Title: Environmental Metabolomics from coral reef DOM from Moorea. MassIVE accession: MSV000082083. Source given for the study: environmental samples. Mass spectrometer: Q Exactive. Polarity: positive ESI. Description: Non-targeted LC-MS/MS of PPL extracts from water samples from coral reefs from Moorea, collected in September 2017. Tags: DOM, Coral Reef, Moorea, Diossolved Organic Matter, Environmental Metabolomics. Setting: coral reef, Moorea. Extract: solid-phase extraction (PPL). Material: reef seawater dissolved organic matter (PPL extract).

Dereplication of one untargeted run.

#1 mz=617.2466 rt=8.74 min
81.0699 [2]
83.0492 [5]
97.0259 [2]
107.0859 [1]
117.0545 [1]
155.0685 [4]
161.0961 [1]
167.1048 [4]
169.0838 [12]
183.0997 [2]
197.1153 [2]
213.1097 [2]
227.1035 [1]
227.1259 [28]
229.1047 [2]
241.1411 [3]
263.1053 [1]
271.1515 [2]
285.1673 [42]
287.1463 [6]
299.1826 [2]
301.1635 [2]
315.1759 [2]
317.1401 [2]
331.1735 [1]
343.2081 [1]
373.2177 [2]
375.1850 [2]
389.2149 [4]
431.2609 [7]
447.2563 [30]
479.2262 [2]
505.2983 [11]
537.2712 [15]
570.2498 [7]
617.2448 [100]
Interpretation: Unknown.

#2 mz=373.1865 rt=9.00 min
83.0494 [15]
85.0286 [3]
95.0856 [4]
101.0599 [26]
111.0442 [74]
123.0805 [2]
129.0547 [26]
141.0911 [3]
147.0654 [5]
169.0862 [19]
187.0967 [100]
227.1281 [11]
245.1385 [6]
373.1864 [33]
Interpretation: The ion is C18H29O8+.
Peaks:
- m/z 373.1864 precursor
- m/z 245.1385 C12H21O5+
- m/z 227.1281 C12H19O4+
- m/z 187.0967 C9H15O4+
- m/z 169.0862 C9H13O3+
- m/z 147.0654 C6H11O4+
- m/z 129.0547 C6H9O3+
- m/z 111.0442 C6H7O2+
- m/z 101.0599 C5H9O2+
- m/z 83.0494 C5H7O+

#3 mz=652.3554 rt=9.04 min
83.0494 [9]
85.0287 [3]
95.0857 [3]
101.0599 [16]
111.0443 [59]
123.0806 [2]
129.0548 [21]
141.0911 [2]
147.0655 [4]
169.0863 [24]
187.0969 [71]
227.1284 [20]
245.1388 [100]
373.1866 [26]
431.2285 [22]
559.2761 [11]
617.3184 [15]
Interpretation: Likely formula C30H50O14 ([M+NH4]+, ion C30H54NO14+). Class: Carboxylic acids and derivatives.
Peaks:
- m/z 617.3184 C30H49O13+ (H2O + NH3 lost)
- m/z 559.2761 C27H43O12+ (C3H11NO2 lost)
- m/z 431.2285 C21H35O9+
- m/z 373.1866 C18H29O8+
- m/z 245.1388 C12H21O5+
- m/z 227.1284 C12H19O4+
- m/z 187.0969 C9H15O4+
- m/z 169.0863 C9H13O3+
- m/z 147.0655 C6H11O4+
- m/z 129.0548 C6H9O3+
- m/z 111.0443 C6H7O2+
- m/z 101.0599 C5H9O2+
- m/z 83.0494 C5H7O+

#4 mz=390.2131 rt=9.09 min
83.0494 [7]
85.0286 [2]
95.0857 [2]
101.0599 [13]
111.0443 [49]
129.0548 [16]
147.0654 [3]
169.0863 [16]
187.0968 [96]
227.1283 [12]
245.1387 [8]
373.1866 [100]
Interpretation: The ion is C18H32NO8+. Class: Carboxylic acids and derivatives.
Peaks:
- m/z 373.1866 C18H29O8+ (NH3 lost)
- m/z 245.1387 C12H21O5+
- m/z 227.1283 C12H19O4+
- m/z 187.0968 C9H15O4+
- m/z 169.0863 C9H13O3+
- m/z 129.0548 C6H9O3+
- m/z 111.0443 C6H7O2+
- m/z 101.0599 C5H9O2+
- m/z 83.0494 C5H7O+

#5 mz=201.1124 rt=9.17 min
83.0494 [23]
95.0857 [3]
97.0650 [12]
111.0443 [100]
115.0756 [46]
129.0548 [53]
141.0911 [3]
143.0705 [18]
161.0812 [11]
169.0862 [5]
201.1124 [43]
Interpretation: The ion is C10H17O4+.
Peaks:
- m/z 201.1124 precursor
- m/z 169.0862 C9H13O3+ (CH4O lost)
- m/z 161.0812 C7H13O4+ (C3H4 lost)
- m/z 143.0705 C7H11O3+ (C3H6O lost)
- m/z 129.0548 C6H9O3+ (C4H8O lost)
- m/z 115.0756 C6H11O2+ (C4H6O2 lost)
- m/z 111.0443 C6H7O2+ (C4H10O2 lost)
- m/z 97.0650 C6H9O+
- m/z 83.0494 C5H7O+

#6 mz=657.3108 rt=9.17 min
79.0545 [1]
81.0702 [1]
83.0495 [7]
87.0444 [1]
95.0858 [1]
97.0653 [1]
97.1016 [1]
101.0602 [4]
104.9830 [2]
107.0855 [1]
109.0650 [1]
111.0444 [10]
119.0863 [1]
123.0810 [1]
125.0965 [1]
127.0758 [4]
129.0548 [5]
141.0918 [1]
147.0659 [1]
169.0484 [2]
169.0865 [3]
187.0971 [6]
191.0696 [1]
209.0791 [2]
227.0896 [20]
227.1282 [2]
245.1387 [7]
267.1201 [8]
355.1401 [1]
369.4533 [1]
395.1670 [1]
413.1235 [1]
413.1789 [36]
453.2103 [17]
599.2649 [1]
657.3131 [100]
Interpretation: Likely formula C30H50O14 ([M+Na]+, ion C30H50NaO14+). Class: Carboxylic acids and derivatives.
Peaks:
- m/z 657.3131 precursor
- m/z 453.2103 C21H34NaO9+
- m/z 413.1789 C18H30NaO9+
- m/z 267.1201 C12H20NaO5+
- m/z 245.1387 C12H21O5+
- m/z 227.1282 C12H19O4+
- m/z 227.0896 C9H16NaO5+
- m/z 209.0791 C9H14NaO4+
- m/z 187.0971 C9H15O4+
- m/z 169.0865 C9H13O3+
- m/z 169.0484 C6H10NaO4+
- m/z 129.0548 C6H9O3+
- m/z 127.0758 C7H11O2+
- m/z 111.0444 C6H7O2+
- m/z 104.9830 C2HO5+
- m/z 101.0602 C5H9O2+
- m/z 83.0495 C5H7O+
- m/z 81.0702 C6H9+

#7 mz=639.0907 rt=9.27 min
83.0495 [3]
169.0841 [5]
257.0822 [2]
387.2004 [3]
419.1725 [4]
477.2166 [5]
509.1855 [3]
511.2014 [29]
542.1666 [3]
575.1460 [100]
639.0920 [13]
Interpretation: No confident match or formula.

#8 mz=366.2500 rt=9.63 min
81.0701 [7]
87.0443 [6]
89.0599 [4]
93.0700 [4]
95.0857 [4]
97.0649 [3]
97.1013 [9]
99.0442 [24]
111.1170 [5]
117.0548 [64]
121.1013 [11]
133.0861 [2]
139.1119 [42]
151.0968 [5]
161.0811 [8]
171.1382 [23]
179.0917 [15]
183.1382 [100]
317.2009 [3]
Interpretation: Likely formula C17H32O7 ([M+NH4]+, ion C17H36NO7+). Class: Carboxylic acids and derivatives.
Peaks:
- m/z 183.1382 C11H19O2+
- m/z 179.0917 C7H15O5+
- m/z 171.1382 C10H19O2+
- m/z 161.0811 C7H13O4+
- m/z 151.0968 C6H15O4+
- m/z 139.1119 C9H15O+
- m/z 121.1013 C9H13+
- m/z 117.0548 C5H9O3+
- m/z 111.1170 C8H15+
- m/z 99.0442 C5H7O2+
- m/z 97.1013 C7H13+
- m/z 95.0857 C7H11+
- m/z 93.0700 C7H9+
- m/z 89.0599 C4H9O2+
- m/z 87.0443 C4H7O2+
- m/z 81.0701 C6H9+

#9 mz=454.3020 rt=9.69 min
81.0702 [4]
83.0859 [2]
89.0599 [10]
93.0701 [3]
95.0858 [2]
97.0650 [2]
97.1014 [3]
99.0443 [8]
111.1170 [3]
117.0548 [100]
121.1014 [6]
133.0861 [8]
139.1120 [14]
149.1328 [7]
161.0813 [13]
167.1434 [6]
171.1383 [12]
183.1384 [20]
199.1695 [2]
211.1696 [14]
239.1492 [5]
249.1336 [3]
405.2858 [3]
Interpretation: Likely formula C21H40O9 ([M+NH4]+, ion C21H44NO9+).
Candidates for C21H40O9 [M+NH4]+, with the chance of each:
- 15% COC(=O)CCCCCCCCOCCOCCOCCOCCOCC(=O)OC (in silico)
- 85% something else
Peaks:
- m/z 239.1492 C10H23O6+
- m/z 211.1696 C13H23O2+
- m/z 183.1384 C11H19O2+
- m/z 171.1383 C10H19O2+
- m/z 167.1434 C11H19O+
- m/z 161.0813 C7H13O4+
- m/z 149.1328 C11H17+
- m/z 139.1120 C9H15O+
- m/z 133.0861 C6H13O3+
- m/z 121.1014 C9H13+
- m/z 117.0548 C5H9O3+
- m/z 99.0443 C5H7O2+
- m/z 89.0599 C4H9O2+
- m/z 81.0702 C6H9+

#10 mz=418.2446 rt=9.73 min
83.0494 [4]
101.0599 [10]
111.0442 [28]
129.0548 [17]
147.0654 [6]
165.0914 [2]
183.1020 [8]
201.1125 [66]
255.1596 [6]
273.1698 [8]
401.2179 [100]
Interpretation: The ion is C20H36NO8+. Class: Carboxylic acids and derivatives.
Peaks:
- m/z 401.2179 C20H33O8+ (NH3 lost)
- m/z 273.1698 C14H25O5+
- m/z 255.1596 C14H23O4+
- m/z 201.1125 C10H17O4+
- m/z 183.1020 C10H15O3+
- m/z 147.0654 C6H11O4+
- m/z 129.0548 C6H9O3+
- m/z 111.0442 C6H7O2+
- m/z 101.0599 C5H9O2+
- m/z 83.0494 C5H7O+

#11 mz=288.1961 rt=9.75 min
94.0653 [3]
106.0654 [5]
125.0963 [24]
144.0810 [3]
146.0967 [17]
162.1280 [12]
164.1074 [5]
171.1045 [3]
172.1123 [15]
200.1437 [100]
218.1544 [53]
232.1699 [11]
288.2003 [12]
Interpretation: The ion is C18H26NO2+.
Peaks:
- m/z 232.1699 C15H22NO+ (C3H4O lost)
- m/z 218.1544 C14H20NO+ (C4H6O lost)
- m/z 200.1437 C14H18N+ (C4H8O2 lost)
- m/z 172.1123 C12H14N+
- m/z 164.1074 C10H14NO+
- m/z 162.1280 C11H16N+
- m/z 146.0967 C10H12N+
- m/z 125.0963 C8H13O+
- m/z 106.0654 C7H8N+

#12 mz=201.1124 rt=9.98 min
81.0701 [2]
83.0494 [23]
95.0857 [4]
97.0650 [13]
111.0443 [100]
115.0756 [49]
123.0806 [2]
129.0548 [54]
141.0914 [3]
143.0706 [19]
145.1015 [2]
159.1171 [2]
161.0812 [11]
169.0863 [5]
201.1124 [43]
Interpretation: The ion is C10H17O4+.
Peaks:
- m/z 201.1124 precursor
- m/z 169.0863 C9H13O3+ (CH4O lost)
- m/z 161.0812 C7H13O4+ (C3H4 lost)
- m/z 143.0706 C7H11O3+ (C3H6O lost)
- m/z 129.0548 C6H9O3+ (C4H8O lost)
- m/z 115.0756 C6H11O2+ (C4H6O2 lost)
- m/z 111.0443 C6H7O2+ (C4H10O2 lost)
- m/z 97.0650 C6H9O+
- m/z 83.0494 C5H7O+
